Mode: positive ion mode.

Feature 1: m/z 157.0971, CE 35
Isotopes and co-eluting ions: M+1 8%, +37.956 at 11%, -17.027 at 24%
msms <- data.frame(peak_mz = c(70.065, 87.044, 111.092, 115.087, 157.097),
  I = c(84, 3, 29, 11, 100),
  ion = c("C4H8N+ (loss of C3H5NO2)", NA, "C6H11N2+ (loss of CH2O2)", "C5H11N2O+ (loss of C2H2O)", "precursor"))
Identity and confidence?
Ion C7H13N2O2+, likely [M+H]+ of C7H12N2O2; structure open. Likely class: Carboxylic acids and derivatives. RT = 398 s.
Candidates for C7H12N2O2 [M+H]+, with the chance of each: 4-Homoectoine, CC1=NCCCC(C(=O)O)N1, p=0.18; something else, p=0.82

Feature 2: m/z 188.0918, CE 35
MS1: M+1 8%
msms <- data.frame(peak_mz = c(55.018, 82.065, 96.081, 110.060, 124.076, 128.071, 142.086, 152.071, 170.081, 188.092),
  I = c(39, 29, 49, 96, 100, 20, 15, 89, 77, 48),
  ion = c("C3H3O+", "C5H8N+", "C6H10N+ (loss of C2H4O4)", "C6H8NO+ (loss of C2H6O3)", "C7H10NO+ (loss of CH2O2 + H2O)", "C6H10NO2+ (loss of C2H4O2)", "C7H12NO2+ (loss of CH2O2)", "C8H10NO2+ (loss of 2 H2O)", "C8H12NO3+ (loss of H2O)", "precursor"))
Annotation?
Ion C8H14NO4+, likely [M+H]+ of C8H13NO4; structure open. RT = 409 s.
Candidates for C8H13NO4 [M+H]+, with the chance of each: N=C(CCCC(=O)O)CCC(=O)O (in silico), p=0.11; something else, p=0.89

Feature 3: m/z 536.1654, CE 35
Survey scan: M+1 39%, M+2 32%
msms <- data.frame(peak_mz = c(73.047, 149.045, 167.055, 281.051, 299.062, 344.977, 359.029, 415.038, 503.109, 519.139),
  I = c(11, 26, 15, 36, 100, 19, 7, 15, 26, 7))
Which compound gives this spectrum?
No confident match or formula. RT = 403 s

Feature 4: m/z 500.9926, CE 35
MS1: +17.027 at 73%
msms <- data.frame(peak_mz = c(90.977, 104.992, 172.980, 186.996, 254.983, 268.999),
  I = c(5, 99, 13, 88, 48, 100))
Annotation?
Unknown. RT = 419 s

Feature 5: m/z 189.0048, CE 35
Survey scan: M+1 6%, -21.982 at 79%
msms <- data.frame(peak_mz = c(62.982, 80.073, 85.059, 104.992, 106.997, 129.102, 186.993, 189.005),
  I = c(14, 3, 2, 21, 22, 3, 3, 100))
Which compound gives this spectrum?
Unknown. RT = 429 s

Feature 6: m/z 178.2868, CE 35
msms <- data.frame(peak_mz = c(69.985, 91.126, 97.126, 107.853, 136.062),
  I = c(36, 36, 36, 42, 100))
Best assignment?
Unknown. RT = 420 s

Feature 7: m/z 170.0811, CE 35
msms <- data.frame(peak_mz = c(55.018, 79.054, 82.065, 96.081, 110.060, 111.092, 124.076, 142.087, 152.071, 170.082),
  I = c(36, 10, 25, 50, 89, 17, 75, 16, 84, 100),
  ion = c("C3H3O+", "C6H7+ (loss of C2H5NO3)", "C5H8N+ (loss of C3H4O3)", "C6H10N+ (loss of C2H2O3)", "C6H8NO+ (loss of C2H4O2)", NA, "C7H10NO+ (loss of CH2O2)", "C7H12NO2+ (loss of CO)", "C8H10NO2+ (loss of H2O)", "precursor"))
Best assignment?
The ion is C8H12NO3+. RT = 411 s

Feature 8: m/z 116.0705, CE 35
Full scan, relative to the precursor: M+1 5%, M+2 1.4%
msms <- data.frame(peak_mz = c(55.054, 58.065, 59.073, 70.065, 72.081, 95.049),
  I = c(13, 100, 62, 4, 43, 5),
  ion = c("C4H7+ (loss of CH3NO2)", "C3H8N+ (loss of C2H2O2)", NA, NA, "C4H10N+ (loss of CO2)", NA))
Identity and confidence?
The ion is C5H10NO2+. RT = 410 s.
Candidates for C5H10NO2 [M]+, with the chance of each: C[N+](C)(C)C(=O)C=O (in silico), p=0.09; C[N+](C)(C)C1OC1=O (in silico), p=0.03; something else, p=0.88

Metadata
Organism or sample type: Homo sapiens
Instrument: Thermo Orbitrap Fusion Lumos Tribrid
Study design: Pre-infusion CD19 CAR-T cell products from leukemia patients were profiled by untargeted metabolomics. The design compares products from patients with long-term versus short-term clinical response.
Material: pre-infusion CD19 CAR-T cells
Method: HILIC positive mode
Clinical group: leukemia
This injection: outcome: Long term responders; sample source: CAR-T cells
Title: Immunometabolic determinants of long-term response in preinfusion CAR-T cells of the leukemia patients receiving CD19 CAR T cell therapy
